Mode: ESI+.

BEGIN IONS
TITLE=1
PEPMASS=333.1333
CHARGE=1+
86.0967 9
123.0442 47 C7H7O2+
145.0650 22 C10H9O+
149.0600 100 C9H9O2+
161.0599 15 C10H9O2+
173.1294 5
179.0700 8 C10H11O3+
187.0756 37 C12H11O2+
205.0863 17 C12H13O3+
209.0966 4 C15H13O+
237.0919 8 C16H13O2+ loss of C2H8O4
251.1062 5 C17H15O2+ loss of CH6O4
255.1028 5 C16H15O3+ loss of C2H6O3
269.1906 5
279.1022 49 C18H15O3+ loss of 3 H2O
280.1059 8
297.1121 84 C18H17O4+ loss of 2 H2O
315.1964 13
END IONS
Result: Ion formula C18H21O6+; adduct and structure open. RT 161 s.

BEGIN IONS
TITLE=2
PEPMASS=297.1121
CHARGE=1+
84.9600 3
86.0968 3
123.0443 76 C7H7O2+
145.0647 20 C10H9O+
149.0600 41 C9H9O2+
161.0602 16 C10H9O2+
187.0757 40 C12H11O2+
227.1064 5 C15H15O2+ loss of C3H2O2
232.9285 20
237.0918 4 C16H13O2+ loss of C2H4O2
237.1664 4
250.9390 12
251.1082 13
251.1798 4
261.0920 4 C18H13O2+ loss of 2 H2O
279.1018 63 C18H15O3+ loss of H2O
280.1042 4
297.1118 100 C18H17O4+ precursor
END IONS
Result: Ion formula C18H17O4+; adduct and structure open. RT 161 s.

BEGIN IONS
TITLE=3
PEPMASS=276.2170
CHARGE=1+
55.0549 5 C4H7+
71.0859 4 C5H11+
81.0702 18 C6H9+
84.0809 5 C5H10N+
88.0760 4 C4H10NO+
100.0760 15 C5H10NO+
101.0600 21 C5H9O2+
118.0861 5 C5H12NO2+
141.1278 6 C9H17O+
158.1541 7 C9H20NO+
174.1127 17 C8H16NO3+
198.1499 6 C11H20NO2+ loss of C3H10O2
231.0536 5
233.0917 5
240.1951 5 C14H26NO2+ loss of 2 H2O
253.0365 15
258.2065 61 C14H28NO3+ loss of H2O
276.2169 100 C14H30NO4+ precursor
END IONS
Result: C14H30NO4+; most likely C14H29NO4 as [M+H]+. No structure assigned. RT 163 s.

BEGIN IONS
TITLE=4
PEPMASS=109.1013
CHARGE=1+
53.0391 1
55.0548 7 C4H7+ loss of C4H6
65.0390 3
67.0547 100 C5H7+ loss of C3H6
68.0581 1
69.0703 4
72.9374 2
77.9991 5
79.0545 5 C6H7+ loss of C2H6
81.0336 3
81.0702 31 C6H9+ loss of C2H4
86.0067 6
87.0042 56
90.9478 1
91.0545 1
96.0094 3
107.0856 5
109.1014 97 C8H13+ precursor
END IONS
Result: Ion formula C8H13+; adduct and structure open. RT 163 s.

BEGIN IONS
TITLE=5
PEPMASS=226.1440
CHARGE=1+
55.0548 8 C4H7+
69.0703 4
83.0858 9 C6H11+
86.0968 5 C5H12N+
90.9771 1
95.0858 1
97.1013 7 C7H13+
98.0604 11 C5H8NO+
124.0758 6 C7H10NO+
124.1124 10 C8H14N+
126.0552 2
126.0915 16 C7H12NO+
138.1278 17 C9H16N+ loss of C3H4O3
152.1074 8 C9H14NO+ loss of C3H6O2
166.1230 26 C10H16NO+ loss of C2H4O2
191.1067 3
194.1178 100 C11H16NO2+ loss of CH4O
195.1217 6
END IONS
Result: C12H20NO3+; most likely C12H19NO3 as [M+H]+. No structure assigned. RT 164 s.

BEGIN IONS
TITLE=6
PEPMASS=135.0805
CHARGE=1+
53.0392 1
55.0184 1
65.0392 2 C5H5+ loss of C4H6O
67.0547 2 C5H7+ loss of C4H4O
79.0545 14 C6H7+ loss of C3H4O
91.0544 17 C7H7+ loss of C2H4O
93.0700 5 C7H9+ loss of C2H2O
105.0701 7 C8H9+ loss of CH2O
107.0494 2 C7H7O+ loss of C2H4
107.0857 24 C8H11+ loss of CO
108.0890 1
109.0650 3 C7H9O+ loss of C2H2
115.0544 7
117.0700 7 C9H9+ loss of H2O
119.0496 1
135.0806 100 C9H11O+ precursor
END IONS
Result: Ion formula C9H11O+; adduct and structure open. RT 165 s.

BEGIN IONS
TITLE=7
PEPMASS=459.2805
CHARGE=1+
72.0812 5
73.0653 1
86.0966 5
87.0443 7 C4H7O2+
89.0599 100 C4H9O2+ from *CCOCCO
107.0707 1
131.0703 1
133.0862 46 C6H13O3+ from *CCOCCOCCO
177.1124 11 C8H17O4+ from *CCOCCOCCOCCO
229.1184 3
447.3451 1
END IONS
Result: [M+H]+ of C20H42O11: decaethylene glycol, OCCOCCOCCOCCOCCOCCOCCOCCOCCOCCO. Likely class: Organooxygen compounds. RT 165 s.
Ranked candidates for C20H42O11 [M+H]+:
  decaethylene glycol, OCCOCCOCCOCCOCCOCCOCCOCCOCCOCCO (91%)
  something else (9%)

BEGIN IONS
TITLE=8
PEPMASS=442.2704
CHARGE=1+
53.0369 3
70.0656 7 C4H8N+
72.0812 49 C4H10N+
86.0968 9 C5H12N+
107.0494 7 C7H7O+
149.0598 4 C9H9O2+
205.1344 8 C12H17N2O+
206.1179 100 C12H16NO2+
294.2191 4
442.2714 68 C25H36N3O4+ precursor
END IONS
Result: C25H36N3O4+; most likely C25H35N3O4 as [M+H]+. No structure assigned. Likely class: Phenols. RT 168 s.
Ranked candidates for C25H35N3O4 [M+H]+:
  NCCCCN(CCCNC(=O)CCc1ccc(O)cc1)C(=O)CCc1ccc(O)cc1 (in silico) (17%)
  O=C(CCc1ccc(O)cc1)NCCCCNCCCNC(=O)CCc1ccc(O)cc1 (in silico) (3%)
  something else (80%)

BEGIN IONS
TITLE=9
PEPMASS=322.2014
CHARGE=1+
55.0548 15 C4H7+
83.0494 4 C5H7O+
86.0965 4 C5H12N+
101.0596 17 C5H9O2+
178.0869 4 C10H12NO2+
204.1388 29 C13H18NO+
222.1498 25 C13H20NO2+
264.7959 2
303.1704 3
322.2022 100 C18H28NO4+ precursor
END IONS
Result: Ion formula C18H28NO4+; adduct and structure open. RT 168 s.

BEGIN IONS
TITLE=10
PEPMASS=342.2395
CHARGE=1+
70.0655 99 C4H8N+
86.0967 28 C5H12N+
98.0608 2 C5H8NO+
120.0812 2
126.0922 3
166.1605 3
183.1494 19 C10H19N2O+
211.1450 15 C11H19N2O2+
222.8556 3
229.1550 100 C11H21N2O3+
229.1760 4
230.1593 3
342.2375 17 C17H32N3O4+ precursor
END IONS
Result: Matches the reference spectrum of diprotin A. Formula C17H31N3O4, ion [M+H]+, structure CCC(C)C(N)C(=O)N1CCCC1C(=O)NC(C(=O)O)C(C)CC. A positional isomer or stereoisomer could give the same spectrum. (Carboxylic acids and derivatives). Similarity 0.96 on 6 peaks. RT 169 s.

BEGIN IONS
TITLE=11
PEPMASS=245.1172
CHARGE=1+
86.0966 3
171.0807 1
172.0885 100 C12H12O+•
173.0918 4
185.0963 27 C13H13O+ loss of C2H4O2
186.1009 2
199.1116 4 C14H15O+ loss of CH2O2
199.1486 2
227.1082 2
230.0943 11 C14H14O3+•
245.1173 48 C15H17O3+ precursor
END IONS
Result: Ion formula C15H17O3+; adduct and structure open. RT 170 s.

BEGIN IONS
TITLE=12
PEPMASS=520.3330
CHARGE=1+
73.0653 2 C4H9O+
87.0443 8 C4H7O2+
89.0599 100 C4H9O2+ from *CCOCCO
90.0632 2
107.0704 2
131.0706 3 C6H11O3+
133.0861 59 C6H13O3+ from *CCOCCOCCO
134.0894 2
175.0960 2 C8H15O4+
177.1124 15 C8H17O4+ from *CCOCCOCCOCCO
221.1390 2 C10H21O5+ from *CCOCCOCCOCCOCCO
283.1756 1
503.3073 3 C22H47O12+ loss of NH3
END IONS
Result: [M+NH4]+, C22H46O12, OCCOCCOCCOCCOCCOCCOCCOCCOCCOCCOCCO, undecaethylene glycol [level 2]. Belongs to Organic oxygen compounds > Organooxygen compounds. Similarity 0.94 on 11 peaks. RT 172 s.

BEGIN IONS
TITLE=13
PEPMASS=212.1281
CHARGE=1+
55.0549 36 C4H7+
69.0703 19 C5H9+
72.0812 31 C4H10N+
81.0339 31 C5H5O+
81.0702 18 C6H9+
83.0495 9 C5H7O+
83.0857 76 C6H11+
86.0966 64 C5H12N+
95.0494 34 C6H7O+
123.0442 47 C7H7O2+ loss of C4H11NO
124.1123 10 C8H14N+ loss of C3H4O3
126.0915 100 C7H12NO+ loss of C4H6O2
138.1279 20 C9H16N+ loss of C2H2O3
141.0549 61 C7H9O3+ loss of C4H9N
166.1229 32 C10H16NO+ loss of CH2O2
171.0654 33
194.1174 100 C11H16NO2+ loss of H2O
212.1285 52 C11H18NO3+ precursor
END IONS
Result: Ion formula C11H18NO3+; adduct and structure open. RT 172 s.

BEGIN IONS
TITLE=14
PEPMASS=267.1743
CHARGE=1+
167.0856 3 C13H11+
173.0970 6 C12H13O+ loss of C7H10
179.0860 3 C14H11+ loss of C5H12O
181.1020 4 C14H13+ loss of C5H10O
187.1127 6 C13H15O+ loss of C6H8
193.1019 5 C15H13+ loss of C4H10O
205.1023 3 C16H13+ loss of C3H10O
207.1172 13 C16H15+ loss of C3H8O
208.1243 3
209.1326 6 C16H17+ loss of C3H6O
211.1125 6 C15H15O+ loss of C4H8
219.1170 5 C17H15+ loss of C2H8O
220.1239 9
221.1339 8
234.1416 7 C18H18+•
249.1643 37 C19H21+ loss of H2O
250.1673 3
267.1749 100 C19H23O+ precursor
END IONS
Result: Ion formula C19H23O+; adduct and structure open. RT 175 s.

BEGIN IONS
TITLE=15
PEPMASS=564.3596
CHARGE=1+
73.0651 2 C4H9O+
87.0443 9 C4H7O2+
89.0599 100 C4H9O2+ from *CCOCCO
90.0632 2
107.0704 1
117.0911 1 C6H13O2+
131.0705 3 C6H11O3+
133.0862 58 C6H13O3+ from *CCOCCOCCO
134.0894 1
175.0968 2 C8H15O4+
177.1125 14 C8H17O4+ from *CCOCCOCCOCCO
221.1390 2 C10H21O5+ from *CCOCCOCCOCCOCCO
283.1758 1
547.3348 2 C24H51O13+ loss of NH3
END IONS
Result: C24H50O13, seen as [M+NH4]+. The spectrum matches dodecaethylene glycol, C(COCCOCCOCCOCCOCCOCCOCCOCCOCCO)OCCOCCO (MSI level 2). Class: Organic oxygen compounds / Organooxygen compounds. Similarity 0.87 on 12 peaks. RT 177 s.

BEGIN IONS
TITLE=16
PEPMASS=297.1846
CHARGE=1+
67.0546 21 C5H7+
85.0651 24 C5H9O+
149.0965 14 C10H13O+
157.1012 28 C12H13+
195.1173 29 C15H15+
197.1329 15 C15H17+
209.1321 29 C16H17+ loss of C4H8O2
213.0915 16 C14H13O2+ loss of C6H12
223.0764 43
225.0919 100 C15H13O2+ loss of C5H12
232.9290 32
237.0919 15
250.9395 18
251.1070 19
251.1803 98 C19H23+ loss of CH2O2
252.1838 9
279.1380 58
297.1843 66 C20H25O2+ precursor
END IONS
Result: Ion formula C20H25O2+; adduct and structure open. RT 179 s.
Ranked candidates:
  CC(C)(O)c1ccc2c(c1)C(O)CC1C(C)(C(=O)O)CCCC21C as [M+H-2H2O]+ (8%)
  C=C(C)c1ccc2c(c1)C=CC1C(C)(C(=O)O)CCCC21C as [M+H]+ (5%)
  15-Hydroxy-6-en-dehydroabietic acid, CC(C)(O)c1ccc2c(c1)C=CC1C(C)(C(=O)O)CCCC21C as [M+H-H2O]+ (4%)
  something else (83%)

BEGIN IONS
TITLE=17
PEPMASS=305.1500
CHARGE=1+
86.0602 3
93.0704 2
95.0856 2
105.0703 3
136.0759 32 C8H10NO+
138.0913 3
144.8684 2
144.9658 2
146.8627 2
152.0710 5 C8H10NO2+
164.0709 100 C9H10NO2+
165.0747 3
166.0866 3
180.1018 15 C10H14NO2+
182.0821 19 C9H12NO3+
185.1325 3
287.1381 4
287.2027 4
END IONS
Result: Ion formula C16H21N2O4+; adduct and structure open. Likely class: Pyridines and derivatives. RT 179 s.

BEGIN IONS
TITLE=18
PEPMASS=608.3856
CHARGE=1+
73.0652 2 C4H9O+
87.0443 13 C4H7O2+
89.0599 100 C4H9O2+
90.0632 2
107.0705 2
117.0911 2 C6H13O2+
131.0706 3
133.0861 55 C6H13O3+
134.0894 2
175.0967 2
177.1125 12 C8H17O4+
221.1388 2 C10H21O5+
END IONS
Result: Level 3: C26H54O14 | [M+NH4]+ | HO-PEG13-OH or isomer | OCCOCCOCCOCCOCCOCCOCCOCCOCCOCCOCCOCCOCCO. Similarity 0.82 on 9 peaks. RT 182 s.

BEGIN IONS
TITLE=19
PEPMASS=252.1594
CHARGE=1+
91.0544 1
95.0858 1
131.0861 1
133.1013 1
145.1011 1
149.0832 3
149.0948 1
157.1016 1
181.1013 3 C14H13+ loss of H9NO3
193.0872 1
195.1167 3
206.1543 61 C13H20NO+ loss of CH2O2
207.1024 1
207.1570 2
209.1334 2
234.1490 52 C14H20NO2+ loss of H2O
235.1518 4
252.1597 100 C14H22NO3+ precursor
END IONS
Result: C14H22NO3+; most likely C14H21NO3 as [M+H]+. No structure assigned. RT 182 s.
Ranked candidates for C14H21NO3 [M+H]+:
  CC(C)CC(NCCc1ccc(O)cc1)C(=O)O (10%)
  8-(5-hydroxy-6-methyl-2-pyridinyl)octanoic acid, Cc1nc(CCCCCCCC(=O)O)ccc1O (6%)
  2-[(2-hydroxy-2-phenylethyl)amino]-4-methylpentanoic acid, CC(C)CC(NCC(O)c1ccccc1)C(=O)O (5%)
  something else (79%)

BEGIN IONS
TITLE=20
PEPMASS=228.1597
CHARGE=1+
70.0656 9 C4H8N+
86.0967 15 C5H12N+
93.0701 3 C7H9+
97.1012 2
107.0853 2
109.1014 3
112.0761 3
121.1013 3 C9H13+
138.1279 9 C9H16N+ loss of C3H6O3
145.1019 4 C11H13+ loss of CH9NO3
154.0872 3
159.1172 3
168.1017 2
171.1172 3
173.0963 3
210.1492 79 C12H20NO2+ loss of H2O
211.1517 7
228.1601 100 C12H22NO3+ precursor
END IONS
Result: Ion formula C12H22NO3+; adduct and structure open. RT 184 s.

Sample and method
Sample origin: Rattus norvegicus
Acquired on: Q Exactive
Preparation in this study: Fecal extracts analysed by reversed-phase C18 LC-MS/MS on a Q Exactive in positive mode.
Setting: chronic disruption of rhythms
Treatment: prebiotic diet
Material: feces
Study: ONR Primary - Rat - fecal
Keywords: ONR, Stool, metabolomics, sleep, GNPS
